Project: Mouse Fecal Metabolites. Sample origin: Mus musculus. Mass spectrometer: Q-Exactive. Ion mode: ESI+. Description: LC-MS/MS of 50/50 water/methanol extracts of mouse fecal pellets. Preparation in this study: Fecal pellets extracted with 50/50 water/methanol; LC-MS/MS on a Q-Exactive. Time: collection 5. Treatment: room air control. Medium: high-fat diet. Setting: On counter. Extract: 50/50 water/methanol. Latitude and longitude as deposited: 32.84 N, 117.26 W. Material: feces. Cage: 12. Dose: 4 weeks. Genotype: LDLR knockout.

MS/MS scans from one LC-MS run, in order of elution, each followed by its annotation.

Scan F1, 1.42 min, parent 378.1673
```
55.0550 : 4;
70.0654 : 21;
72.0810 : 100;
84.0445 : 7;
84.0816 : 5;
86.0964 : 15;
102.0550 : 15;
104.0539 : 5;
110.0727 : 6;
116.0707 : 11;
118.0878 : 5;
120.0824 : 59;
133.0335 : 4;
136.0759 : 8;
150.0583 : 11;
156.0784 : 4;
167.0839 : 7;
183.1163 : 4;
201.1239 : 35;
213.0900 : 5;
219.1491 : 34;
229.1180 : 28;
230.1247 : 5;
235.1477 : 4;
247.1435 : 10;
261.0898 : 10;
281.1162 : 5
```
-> C15H28N3O6S+; most likely C15H27N3O6S as [M+H]+. No structure assigned. (p = 0.98).
Annotated peaks: 70.0654 C4H8N+ | 72.0810 C4H10N+ | 84.0445 C4H6NO+ | 84.0816 C5H10N+ | 86.0964 C5H12N+ | 102.0550 C4H8NO2+ | 104.0539 C4H10NS+ | 116.0707 C5H10NO2+ | 136.0759 C8H10NO+ | 150.0583 C5H12NO2S+ | 167.0839 C5H15N2O2S+ | 183.1163 C14H15+ | 201.1239 C9H17N2O3+ | 219.1491 C13H19N2O+ | 229.1180 C10H17N2O4+ | 235.1477 C10H23N2O2S+ | 247.1435 C14H19N2O2+ | 261.0898 C10H17N2O4S+ | 281.1162 C10H21N2O5S+
Candidates for C15H27N3O6S [M+H]+, with the chance of each: 50% Val-Glu-Met, CSCCC(NC(=O)C(CCC(=O)O)NC(=O)C(N)C(C)C)C(=O)O | 50% not listed

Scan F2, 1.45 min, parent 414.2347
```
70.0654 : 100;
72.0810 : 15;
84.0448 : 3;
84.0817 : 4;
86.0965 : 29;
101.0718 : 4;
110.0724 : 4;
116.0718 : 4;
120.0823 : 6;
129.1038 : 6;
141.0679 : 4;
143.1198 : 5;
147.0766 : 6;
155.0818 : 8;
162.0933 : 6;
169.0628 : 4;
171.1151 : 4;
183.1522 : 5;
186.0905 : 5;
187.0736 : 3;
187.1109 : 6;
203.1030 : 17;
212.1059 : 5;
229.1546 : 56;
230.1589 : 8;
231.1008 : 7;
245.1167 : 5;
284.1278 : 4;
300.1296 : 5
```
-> C18H32N5O6+; most likely C18H31N5O6 as [M+H]+. No structure assigned. (p = 0.96).
Annotated peaks: 70.0654 C4H8N+ | 72.0810 C4H10N+ | 84.0817 C5H10N+ | 86.0965 C5H12N+ | 101.0718 C4H9N2O+ | 116.0718 C5H10NO2+ | 147.0766 C5H11N2O3+ | 155.0818 C7H11N2O2+ | 186.0905 C12H12NO+ | 187.1109 C13H15O+ | 203.1030 C8H15N2O4+ | 229.1546 C11H21N2O3+ | 245.1167 C15H17O3+ | 300.1296 C11H18N5O5+

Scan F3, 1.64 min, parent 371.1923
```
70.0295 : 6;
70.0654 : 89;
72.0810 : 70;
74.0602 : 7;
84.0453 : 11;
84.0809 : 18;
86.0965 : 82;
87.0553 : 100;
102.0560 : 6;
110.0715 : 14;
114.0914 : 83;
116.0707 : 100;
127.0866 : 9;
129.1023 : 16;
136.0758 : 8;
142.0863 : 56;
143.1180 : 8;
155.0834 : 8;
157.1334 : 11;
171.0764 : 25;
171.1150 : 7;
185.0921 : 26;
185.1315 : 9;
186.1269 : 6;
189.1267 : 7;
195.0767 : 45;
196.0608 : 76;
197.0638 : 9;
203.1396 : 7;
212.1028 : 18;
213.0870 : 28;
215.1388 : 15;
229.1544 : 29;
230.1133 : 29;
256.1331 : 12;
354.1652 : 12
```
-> C16H27N4O6+; most likely C16H26N4O6 as [M+H]+. No structure assigned. (p = 1.00).
Annotated peaks: 70.0295 C3H4NO+ | 70.0654 C4H8N+ | 72.0810 C4H10N+ | 74.0602 C3H8NO+ | 84.0453 C4H6NO+ | 84.0809 C5H10N+ | 86.0965 C5H12N+ | 87.0553 C3H7N2O+ | 102.0560 C4H8NO2+ | 110.0715 C5H8N3+ | 114.0914 C6H12NO+ | 116.0707 C5H10NO2+ | 127.0866 C6H11N2O+ | 129.1023 C6H13N2O+ | 136.0758 C8H10NO+ | 142.0863 C7H12NO2+ | 143.1180 C7H15N2O+ | 157.1334 C8H17N2O+ | 171.0764 C7H11N2O3+ | 185.0921 C8H13N2O3+ | 185.1315 C14H17+ | 186.1269 C13H16N+ | 189.1267 C13H17O+ | 195.0767 C9H11N2O3+ | 196.0608 C9H10NO4+ | 203.1396 C9H19N2O3+ | 212.1028 C9H14N3O3+ | 213.0870 C9H13N2O4+ | 215.1388 C10H19N2O3+ | 229.1544 C11H21N2O3+ | 230.1133 C9H16N3O4+ | 256.1331 C14H16N4O+• | 354.1652 C16H24N3O6+
Candidates for C16H26N4O6 [M+H]+, with the chance of each: 10% CC(=O)NC(C(=O)NC(CC(N)=O)C(=O)N1CCCC1C(=O)O)C(C)C (in silico) | 90% not listed

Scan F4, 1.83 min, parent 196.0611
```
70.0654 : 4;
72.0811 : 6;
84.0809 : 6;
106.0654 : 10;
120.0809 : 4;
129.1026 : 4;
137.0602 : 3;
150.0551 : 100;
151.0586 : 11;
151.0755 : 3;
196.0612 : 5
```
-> C9H10NO4+; most likely C9H9NO4 as [M+H]+. No structure assigned. (p = 0.97).
Annotated peaks: 106.0654 C7H8N+ | 150.0551 C8H8NO2+ | 196.0612 C9H10NO4+ (precursor)

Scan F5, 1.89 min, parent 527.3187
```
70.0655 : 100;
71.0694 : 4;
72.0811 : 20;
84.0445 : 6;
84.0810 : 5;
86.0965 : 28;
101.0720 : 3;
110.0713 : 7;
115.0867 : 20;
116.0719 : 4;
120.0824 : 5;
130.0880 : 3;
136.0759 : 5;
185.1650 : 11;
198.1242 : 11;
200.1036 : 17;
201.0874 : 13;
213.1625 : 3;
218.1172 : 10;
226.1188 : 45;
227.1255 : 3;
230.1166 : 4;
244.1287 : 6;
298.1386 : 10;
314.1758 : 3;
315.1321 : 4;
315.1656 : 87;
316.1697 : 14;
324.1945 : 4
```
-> C24H43N6O7+; most likely C24H42N6O7 as [M+H]+. No structure assigned. (p = 0.99).
Annotated peaks: 70.0655 C4H8N+ | 72.0811 C4H10N+ | 84.0445 C4H6NO+ | 84.0810 C5H10N+ | 86.0965 C5H12N+ | 110.0713 C5H8N3+ | 115.0867 C5H11N2O+ | 136.0759 C8H10NO+ | 185.1650 C10H21N2O+ | 198.1242 C9H16N3O2+ | 200.1036 C8H14N3O3+ | 218.1172 C13H16NO2+ | 226.1188 C10H16N3O3+ | 244.1287 C10H18N3O4+ | 298.1386 C13H20N3O5+ | 315.1656 C13H23N4O5+

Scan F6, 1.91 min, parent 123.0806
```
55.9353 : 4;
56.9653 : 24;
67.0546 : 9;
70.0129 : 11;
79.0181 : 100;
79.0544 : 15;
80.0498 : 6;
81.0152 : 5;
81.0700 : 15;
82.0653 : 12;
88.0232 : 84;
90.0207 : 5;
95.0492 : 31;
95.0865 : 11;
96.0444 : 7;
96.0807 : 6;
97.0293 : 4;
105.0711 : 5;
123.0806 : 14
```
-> Composition C8H11O+; not identified further. May be an in-source fragment. (p = 1.00).
Annotated peaks: 67.0546 C5H7+ | 79.0181 C5H3O+ | 79.0544 C6H7+ | 81.0700 C6H9+ | 95.0492 C6H7O+ | 95.0865 C7H11+ | 105.0711 C8H9+ | 123.0806 C8H11O+ (precursor)

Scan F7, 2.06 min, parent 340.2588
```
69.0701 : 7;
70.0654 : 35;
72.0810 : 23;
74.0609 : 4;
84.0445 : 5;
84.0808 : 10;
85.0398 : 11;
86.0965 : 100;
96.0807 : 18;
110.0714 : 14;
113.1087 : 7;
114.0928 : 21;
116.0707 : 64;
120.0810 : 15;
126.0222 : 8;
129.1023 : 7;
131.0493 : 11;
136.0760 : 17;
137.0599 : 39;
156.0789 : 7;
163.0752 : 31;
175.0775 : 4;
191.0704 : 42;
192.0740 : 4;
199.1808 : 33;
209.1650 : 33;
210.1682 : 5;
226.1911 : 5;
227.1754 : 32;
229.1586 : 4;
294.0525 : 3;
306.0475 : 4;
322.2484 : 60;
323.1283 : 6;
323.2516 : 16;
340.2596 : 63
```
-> Tentative composition C18H34N3O3+. (p = 0.87).
Annotated peaks: 69.0701 C5H9+ | 70.0654 C4H8N+ | 72.0810 C4H10N+ | 84.0445 C4H6NO+ | 84.0808 C5H10N+ | 85.0398 C3H5N2O+ | 86.0965 C5H12N+ | 96.0807 C6H10N+ | 110.0714 C5H8N3+ | 116.0707 C5H10NO2+ | 120.0810 C8H10N+ | 129.1023 C6H13N2O+ | 131.0493 C9H7O+ | 136.0760 C8H10NO+ | 137.0599 C8H9O2+ | 163.0752 C10H11O2+ | 199.1808 C11H23N2O+ | 209.1650 C12H21N2O+ | 226.1911 C12H24N3O+ | 227.1754 C12H23N2O2+ | 322.2484 C18H32N3O2+ | 340.2596 C18H34N3O3+ (precursor)
Candidates for C18H33N3O3 [M+H]+, with the chance of each: 38% O=C1CCCCCNC(=O)CCCCCNC(=O)CCCCCN1 | 62% not listed

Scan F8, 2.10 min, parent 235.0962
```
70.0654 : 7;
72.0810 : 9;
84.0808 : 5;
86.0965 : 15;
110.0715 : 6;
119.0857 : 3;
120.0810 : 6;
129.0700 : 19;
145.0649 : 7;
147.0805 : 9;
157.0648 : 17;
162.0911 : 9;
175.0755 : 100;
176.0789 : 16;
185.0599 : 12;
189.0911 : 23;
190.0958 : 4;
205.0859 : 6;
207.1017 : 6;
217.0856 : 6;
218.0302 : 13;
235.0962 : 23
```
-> Level 4: C13H15O4+.
Annotated peaks: 129.0700 C10H9+ | 145.0649 C10H9O+ | 147.0805 C10H11O+ | 157.0648 C11H9O+ | 175.0755 C11H11O2+ | 185.0599 C12H9O2+ | 189.0911 C12H13O2+ | 205.0859 C12H13O3+ | 207.1017 C12H15O3+ | 217.0856 C13H13O3+ | 235.0962 C13H15O4+ (precursor)

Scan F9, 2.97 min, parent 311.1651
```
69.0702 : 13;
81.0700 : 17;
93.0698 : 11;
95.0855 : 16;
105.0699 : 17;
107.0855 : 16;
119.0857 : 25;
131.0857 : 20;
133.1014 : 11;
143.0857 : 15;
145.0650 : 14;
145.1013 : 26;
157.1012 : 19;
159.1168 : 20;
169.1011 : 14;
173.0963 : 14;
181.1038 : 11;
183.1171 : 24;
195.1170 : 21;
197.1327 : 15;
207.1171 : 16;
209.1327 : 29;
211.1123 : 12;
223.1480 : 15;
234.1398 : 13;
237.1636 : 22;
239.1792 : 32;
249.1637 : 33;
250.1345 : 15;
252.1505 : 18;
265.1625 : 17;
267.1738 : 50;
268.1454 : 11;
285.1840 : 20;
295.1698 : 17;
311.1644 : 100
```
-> Composition C20H23O3+; not identified further. (p = 0.99).
Annotated peaks: 69.0702 C5H9+ | 81.0700 C6H9+ | 93.0698 C7H9+ | 95.0855 C7H11+ | 105.0699 C8H9+ | 107.0855 C8H11+ | 119.0857 C9H11+ | 131.0857 C10H11+ | 133.1014 C10H13+ | 143.0857 C11H11+ | 145.0650 C10H9O+ | 145.1013 C11H13+ | 157.1012 C12H13+ | 159.1168 C12H15+ | 169.1011 C13H13+ | 173.0963 C12H13O+ | 183.1171 C14H15+ | 195.1170 C15H15+ | 197.1327 C15H17+ | 207.1171 C16H15+ | 209.1327 C16H17+ | 211.1123 C15H15O+ | 223.1480 C17H19+ | 234.1398 C18H18+• | 237.1636 C18H21+ | 239.1792 C18H23+ | 249.1637 C19H21+ | 250.1345 C18H18O+• | 252.1505 C18H20O+• | 267.1738 C19H23O+ | 268.1454 C18H20O2+• | 311.1644 C20H23O3+ (precursor)
Candidates for C20H24O4 [M+H-H2O]+, with the chance of each: 10% Crocetin, CC(C=CC=C(C)C(=O)O)=CC=CC=C(C)C=CC=C(C)C(=O)O | 90% not listed

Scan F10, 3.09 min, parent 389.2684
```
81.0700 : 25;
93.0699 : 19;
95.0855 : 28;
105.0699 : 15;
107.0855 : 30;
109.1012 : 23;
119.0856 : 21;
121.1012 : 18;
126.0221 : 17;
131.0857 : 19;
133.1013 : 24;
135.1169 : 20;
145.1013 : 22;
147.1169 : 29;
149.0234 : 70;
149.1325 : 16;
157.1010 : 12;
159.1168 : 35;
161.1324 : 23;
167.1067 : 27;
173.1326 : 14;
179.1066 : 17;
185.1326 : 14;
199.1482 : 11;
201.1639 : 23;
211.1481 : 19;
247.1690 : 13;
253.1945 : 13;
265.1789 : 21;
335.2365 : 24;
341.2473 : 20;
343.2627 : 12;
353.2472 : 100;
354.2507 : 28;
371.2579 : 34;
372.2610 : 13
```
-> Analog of 9-acetyl-17-hydroxy-10,14-dimethyl-20-oxahexacyclo[11.9.0.0<2,10>.0<4,9>.0<14, 19>.0<19,21>]docosane (CC(=O)C12CCCCC1CC1C3CC4OC45CC(O)CCC5(C)C3CCC12C); mass difference +1.9793, +O -CH2. So [M+H]+ of C24H36O4. Treat the relationship as a lead only.
Annotated peaks: 81.0700 C6H9+ | 93.0699 C7H9+ | 95.0855 C7H11+ | 105.0699 C8H9+ | 107.0855 C8H11+ | 109.1012 C8H13+ | 119.0856 C9H11+ | 121.1012 C9H13+ | 131.0857 C10H11+ | 133.1013 C10H13+ | 135.1169 C10H15+ | 145.1013 C11H13+ | 147.1169 C11H15+ | 149.1325 C11H17+ | 157.1010 C12H13+ | 159.1168 C12H15+ | 161.1324 C12H17+ | 173.1326 C13H17+ | 179.1066 C11H15O2+ | 185.1326 C14H17+ | 199.1482 C15H19+ | 201.1639 C15H21+ | 211.1481 C16H19+ | 335.2365 C24H31O+ | 353.2472 C24H33O2+ | 371.2579 C24H35O3+

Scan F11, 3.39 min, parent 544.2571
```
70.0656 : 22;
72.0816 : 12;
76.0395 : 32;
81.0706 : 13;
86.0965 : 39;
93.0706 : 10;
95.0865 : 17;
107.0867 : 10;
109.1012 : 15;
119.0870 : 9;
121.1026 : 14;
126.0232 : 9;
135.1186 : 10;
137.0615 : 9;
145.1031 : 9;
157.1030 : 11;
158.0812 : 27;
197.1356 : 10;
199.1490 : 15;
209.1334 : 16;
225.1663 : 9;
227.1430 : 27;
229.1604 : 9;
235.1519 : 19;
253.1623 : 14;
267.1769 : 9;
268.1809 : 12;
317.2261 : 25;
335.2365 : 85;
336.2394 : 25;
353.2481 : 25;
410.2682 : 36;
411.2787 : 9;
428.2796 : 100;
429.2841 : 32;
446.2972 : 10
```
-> C26H42NO9S+; most likely C26H41NO9S as [M+H]+. No structure assigned. (p = 0.95).
Annotated peaks: 70.0656 C4H8N+ | 72.0816 C4H10N+ | 76.0395 C2H6NO2+ | 81.0706 C6H9+ | 86.0965 C5H12N+ | 93.0706 C7H9+ | 95.0865 C7H11+ | 107.0867 C8H11+ | 109.1012 C8H13+ | 126.0232 C2H8NO3S+ | 158.0812 C7H12NO3+ | 197.1356 C12H21S+ | 199.1490 C15H19+ | 209.1334 C16H17+ | 225.1663 C14H25S+ | 227.1430 C16H19O+ | 235.1519 C15H23S+ | 253.1623 C15H25OS+ | 267.1769 C16H27OS+ | 268.1809 C19H24O+• | 317.2261 C24H29+ | 335.2365 C24H31O+ | 353.2481 C24H33O2+ | 428.2796 C23H40O7+•
Candidates for C26H41NO9S [M+H]+, with the chance of each: 8% CC(CCC(=O)NCC(=O)O)C1CCC2C3C(=O)CC4CC(OS(=O)(=O)O)CCC4(C)C3CC(O)C12C (in silico) | 3% CC(CCC(=O)NCC(=O)O)C1CCC2C3C(=O)CC4CC(O)CCC4(C)C3CC(OS(=O)(=O)O)C12C (in silico) | 89% not listed

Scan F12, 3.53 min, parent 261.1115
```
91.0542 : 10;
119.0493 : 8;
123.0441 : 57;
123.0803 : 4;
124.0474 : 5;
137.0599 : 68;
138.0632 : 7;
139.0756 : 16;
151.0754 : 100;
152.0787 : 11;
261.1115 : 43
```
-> Composition C15H17O4+; not identified further. (p = 1.00).
Annotated peaks: 91.0542 C7H7+ | 119.0493 C8H7O+ | 123.0441 C7H7O2+ | 123.0803 C8H11O+ | 137.0599 C8H9O2+ | 139.0756 C8H11O2+ | 151.0754 C9H11O2+ | 261.1115 C15H17O4+ (precursor)

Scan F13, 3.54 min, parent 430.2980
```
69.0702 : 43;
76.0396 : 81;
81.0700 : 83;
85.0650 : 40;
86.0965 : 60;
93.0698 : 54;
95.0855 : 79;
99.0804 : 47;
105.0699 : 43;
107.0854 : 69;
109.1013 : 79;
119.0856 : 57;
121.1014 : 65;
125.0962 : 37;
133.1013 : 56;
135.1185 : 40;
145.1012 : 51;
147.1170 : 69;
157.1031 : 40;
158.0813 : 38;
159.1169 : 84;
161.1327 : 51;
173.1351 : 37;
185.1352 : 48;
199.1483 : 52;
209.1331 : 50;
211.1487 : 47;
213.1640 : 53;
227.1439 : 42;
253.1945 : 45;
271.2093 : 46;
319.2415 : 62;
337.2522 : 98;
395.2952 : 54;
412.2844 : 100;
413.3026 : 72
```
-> Tentative composition C26H40NO4+. (p = 0.55).
Annotated peaks: 69.0702 C5H9+ | 76.0396 C2H6NO2+ | 81.0700 C6H9+ | 85.0650 C5H9O+ | 86.0965 C5H12N+ | 93.0698 C7H9+ | 95.0855 C7H11+ | 99.0804 C6H11O+ | 105.0699 C8H9+ | 107.0854 C8H11+ | 109.1013 C8H13+ | 119.0856 C9H11+ | 121.1014 C9H13+ | 125.0962 C8H13O+ | 133.1013 C10H13+ | 145.1012 C11H13+ | 147.1170 C11H15+ | 158.0813 C7H12NO3+ | 159.1169 C12H15+ | 161.1327 C12H17+ | 199.1483 C15H19+ | 209.1331 C16H17+ | 211.1487 C16H19+ | 213.1640 C16H21+ | 227.1439 C16H19O+ | 253.1945 C19H25+ | 319.2415 C24H31+ | 337.2522 C24H33O+ | 412.2844 C26H38NO3+

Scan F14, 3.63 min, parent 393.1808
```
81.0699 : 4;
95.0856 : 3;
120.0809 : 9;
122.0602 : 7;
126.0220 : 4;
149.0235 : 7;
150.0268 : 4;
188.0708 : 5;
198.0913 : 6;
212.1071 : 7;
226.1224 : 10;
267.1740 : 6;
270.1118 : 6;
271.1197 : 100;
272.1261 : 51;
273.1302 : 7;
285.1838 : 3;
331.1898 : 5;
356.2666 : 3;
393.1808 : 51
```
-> Unassigned.

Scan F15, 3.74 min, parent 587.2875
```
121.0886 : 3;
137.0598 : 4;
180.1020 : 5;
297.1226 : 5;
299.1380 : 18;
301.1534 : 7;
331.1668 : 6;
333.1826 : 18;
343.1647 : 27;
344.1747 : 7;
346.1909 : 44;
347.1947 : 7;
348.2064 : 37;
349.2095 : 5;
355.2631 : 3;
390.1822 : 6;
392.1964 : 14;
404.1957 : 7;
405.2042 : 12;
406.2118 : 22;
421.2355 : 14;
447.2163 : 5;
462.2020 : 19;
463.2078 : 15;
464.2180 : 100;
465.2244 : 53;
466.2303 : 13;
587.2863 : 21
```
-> C33H39N4O6+; most likely C33H38N4O6 as [M+H]+. No structure assigned. Likely class: Tetrapyrroles and derivatives. (p = 0.98).
Annotated peaks: 180.1020 C10H14NO2+ | 297.1226 C17H17N2O3+ | 299.1380 C17H19N2O3+ | 301.1534 C17H21N2O3+ | 343.1647 C19H23N2O4+ | 344.1747 C22H22N3O+ | 346.1909 C22H24N3O+ | 348.2064 C22H26N3O+ | 390.1822 C23H24N3O3+ | 392.1964 C23H26N3O3+ | 404.1957 C24H26N3O3+ | 406.2118 C24H28N3O3+ | 447.2163 C28H31O5+ | 462.2020 C26H28N3O5+ | 463.2078 C26H29N3O5+• | 464.2180 C26H30N3O5+ | 465.2244 C28H33O6+ | 587.2863 C33H39N4O6+ (precursor)
Candidates for C33H38N4O6 [M+H]+, with the chance of each: 22% C=CC1=C(C)C(Cc2[nH]c(C=c3[nH]c(=CC4=NC(=O)C(C)C4=CC)c(C)c3CCC(=O)O)c(CCC(=O)O)c2C)NC1=O | 78% not listed

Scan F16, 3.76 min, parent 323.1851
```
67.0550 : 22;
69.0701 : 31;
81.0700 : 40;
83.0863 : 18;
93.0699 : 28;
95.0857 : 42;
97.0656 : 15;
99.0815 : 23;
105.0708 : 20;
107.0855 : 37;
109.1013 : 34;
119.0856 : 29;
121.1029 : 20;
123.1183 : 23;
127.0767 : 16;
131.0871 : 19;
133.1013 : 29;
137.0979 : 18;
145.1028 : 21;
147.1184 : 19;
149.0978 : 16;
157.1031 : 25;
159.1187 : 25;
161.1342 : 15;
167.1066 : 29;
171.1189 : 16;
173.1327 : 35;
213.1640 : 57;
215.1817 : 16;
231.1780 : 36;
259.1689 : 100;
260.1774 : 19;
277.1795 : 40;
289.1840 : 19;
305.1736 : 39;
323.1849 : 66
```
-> C18H27O5+; most likely C18H26O5 as [M+H]+. No structure assigned. (p = 0.82).
Annotated peaks: 67.0550 C5H7+ | 69.0701 C5H9+ | 81.0700 C6H9+ | 83.0863 C6H11+ | 93.0699 C7H9+ | 95.0857 C7H11+ | 97.0656 C6H9O+ | 99.0815 C6H11O+ | 105.0708 C8H9+ | 107.0855 C8H11+ | 109.1013 C8H13+ | 119.0856 C9H11+ | 133.1013 C10H13+ | 167.1066 C10H15O2+ | 173.1327 C13H17+ | 213.1640 C16H21+ | 259.1689 C17H23O2+ | 260.1774 C17H24O2+• | 277.1795 C17H25O3+ | 305.1736 C18H25O4+ | 323.1849 C18H27O5+ (precursor)

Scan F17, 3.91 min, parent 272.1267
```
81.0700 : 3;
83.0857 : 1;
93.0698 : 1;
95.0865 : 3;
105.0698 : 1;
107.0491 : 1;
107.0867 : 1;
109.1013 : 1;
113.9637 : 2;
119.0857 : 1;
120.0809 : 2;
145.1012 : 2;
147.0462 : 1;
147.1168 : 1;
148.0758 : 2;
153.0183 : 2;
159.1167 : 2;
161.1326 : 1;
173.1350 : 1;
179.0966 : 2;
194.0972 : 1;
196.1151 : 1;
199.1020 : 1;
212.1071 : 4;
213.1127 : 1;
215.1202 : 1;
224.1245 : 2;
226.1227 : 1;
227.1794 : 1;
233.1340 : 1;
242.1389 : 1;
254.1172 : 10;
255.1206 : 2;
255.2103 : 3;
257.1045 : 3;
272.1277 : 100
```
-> Tentative composition C16H18NO3+. (p = 0.68).
Annotated peaks: 81.0700 C6H9+ | 83.0857 C6H11+ | 93.0698 C7H9+ | 95.0865 C7H11+ | 105.0698 C8H9+ | 107.0491 C7H7O+ | 107.0867 C8H11+ | 109.1013 C8H13+ | 119.0857 C9H11+ | 120.0809 C8H10N+ | 145.1012 C11H13+ | 147.1168 C11H15+ | 148.0758 C9H10NO+ | 159.1167 C12H15+ | 194.0972 C14H12N+ | 212.1071 C14H14NO+ | 226.1227 C15H16NO+ | 254.1172 C16H16NO2+ | 257.1045 C15H15NO3+• | 272.1277 C16H18NO3+ (precursor)

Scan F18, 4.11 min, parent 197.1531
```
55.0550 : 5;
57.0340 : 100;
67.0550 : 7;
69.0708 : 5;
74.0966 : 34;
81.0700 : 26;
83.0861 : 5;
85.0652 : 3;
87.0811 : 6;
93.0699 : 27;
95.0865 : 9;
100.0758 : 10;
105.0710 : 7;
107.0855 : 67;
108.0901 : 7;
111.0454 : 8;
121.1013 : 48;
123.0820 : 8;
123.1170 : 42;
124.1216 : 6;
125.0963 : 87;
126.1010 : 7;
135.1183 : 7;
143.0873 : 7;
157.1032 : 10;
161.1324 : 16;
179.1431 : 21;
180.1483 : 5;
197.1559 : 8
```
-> Composition C12H21O2+; not identified further. (p = 0.99).
Annotated peaks: 55.0550 C4H7+ | 57.0340 C3H5O+ | 67.0550 C5H7+ | 69.0708 C5H9+ | 81.0700 C6H9+ | 83.0861 C6H11+ | 87.0811 C5H11O+ | 93.0699 C7H9+ | 95.0865 C7H11+ | 105.0710 C8H9+ | 107.0855 C8H11+ | 121.1013 C9H13+ | 123.1170 C9H15+ | 125.0963 C8H13O+ | 161.1324 C12H17+ | 179.1431 C12H19O+ | 197.1559 C12H21O2+ (precursor)

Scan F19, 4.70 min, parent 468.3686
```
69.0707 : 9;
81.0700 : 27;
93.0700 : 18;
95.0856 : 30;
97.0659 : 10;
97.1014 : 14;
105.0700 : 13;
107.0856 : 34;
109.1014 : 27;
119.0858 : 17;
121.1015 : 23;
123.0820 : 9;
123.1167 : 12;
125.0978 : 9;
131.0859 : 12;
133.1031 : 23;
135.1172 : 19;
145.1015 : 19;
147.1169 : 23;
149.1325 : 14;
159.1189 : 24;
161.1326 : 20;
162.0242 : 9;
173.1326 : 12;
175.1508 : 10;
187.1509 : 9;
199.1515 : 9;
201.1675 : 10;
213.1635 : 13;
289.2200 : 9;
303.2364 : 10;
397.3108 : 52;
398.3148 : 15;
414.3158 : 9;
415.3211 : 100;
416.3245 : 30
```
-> Composition C27H50NO5+; not identified further. Likely class: Steroids and steroid derivatives. (p = 1.00).
Annotated peaks: 69.0707 C5H9+ | 81.0700 C6H9+ | 93.0700 C7H9+ | 95.0856 C7H11+ | 97.0659 C6H9O+ | 97.1014 C7H13+ | 105.0700 C8H9+ | 107.0856 C8H11+ | 109.1014 C8H13+ | 119.0858 C9H11+ | 121.1015 C9H13+ | 123.1167 C9H15+ | 131.0859 C10H11+ | 135.1172 C10H15+ | 145.1015 C11H13+ | 147.1169 C11H15+ | 149.1325 C11H17+ | 161.1326 C12H17+ | 173.1326 C13H17+ | 213.1635 C16H21+ | 397.3108 C27H41O2+ | 415.3211 C27H43O3+

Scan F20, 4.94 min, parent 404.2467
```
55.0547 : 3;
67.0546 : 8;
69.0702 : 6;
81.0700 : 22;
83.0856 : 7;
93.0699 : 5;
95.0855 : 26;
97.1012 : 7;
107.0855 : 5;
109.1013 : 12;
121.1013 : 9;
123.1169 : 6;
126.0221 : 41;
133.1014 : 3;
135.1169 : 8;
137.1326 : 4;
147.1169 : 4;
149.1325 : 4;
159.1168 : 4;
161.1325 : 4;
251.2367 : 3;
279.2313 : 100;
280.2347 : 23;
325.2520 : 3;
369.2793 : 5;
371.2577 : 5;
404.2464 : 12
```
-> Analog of FA 18:3 amide of taurine; mass difference +18.0106, +H2O. That gives C20H38NO5S+. Treat the relationship as a lead only.
Annotated peaks: 67.0546 C5H7+ | 81.0700 C6H9+ | 93.0699 C7H9+ | 95.0855 C7H11+ | 107.0855 C8H11+ | 109.1013 C8H13+ | 121.1013 C9H13+ | 123.1169 C9H15+ | 126.0221 C2H8NO3S+ | 133.1014 C10H13+ | 135.1169 C10H15+ | 137.1326 C10H17+ | 147.1169 C11H15+ | 149.1325 C11H17+ | 159.1168 C12H15+ | 279.2313 C18H31O2+ | 404.2464 C20H38NO5S+ (precursor)

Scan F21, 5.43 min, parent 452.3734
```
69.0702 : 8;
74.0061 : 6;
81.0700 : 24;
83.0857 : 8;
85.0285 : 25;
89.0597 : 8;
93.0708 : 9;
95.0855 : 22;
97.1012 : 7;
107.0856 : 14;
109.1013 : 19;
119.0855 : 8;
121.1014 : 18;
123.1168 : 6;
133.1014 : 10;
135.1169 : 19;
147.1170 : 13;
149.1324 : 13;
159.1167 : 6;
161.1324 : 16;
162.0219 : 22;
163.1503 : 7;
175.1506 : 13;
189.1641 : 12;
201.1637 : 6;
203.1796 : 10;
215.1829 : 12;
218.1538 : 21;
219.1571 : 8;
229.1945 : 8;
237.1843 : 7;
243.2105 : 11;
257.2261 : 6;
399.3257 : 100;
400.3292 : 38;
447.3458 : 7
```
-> Composition C27H50NO4+; not identified further. (p = 0.98).
Annotated peaks: 69.0702 C5H9+ | 81.0700 C6H9+ | 83.0857 C6H11+ | 85.0285 C4H5O2+ | 93.0708 C7H9+ | 95.0855 C7H11+ | 97.1012 C7H13+ | 107.0856 C8H11+ | 109.1013 C8H13+ | 119.0855 C9H11+ | 121.1014 C9H13+ | 123.1168 C9H15+ | 133.1014 C10H13+ | 135.1169 C10H15+ | 147.1170 C11H15+ | 149.1324 C11H17+ | 159.1167 C12H15+ | 161.1324 C12H17+ | 189.1641 C14H21+ | 201.1637 C15H21+ | 203.1796 C15H23+ | 218.1538 C14H20NO+ | 229.1945 C17H25+ | 237.1843 C15H25O2+ | 243.2105 C18H27+ | 399.3257 C27H43O2+
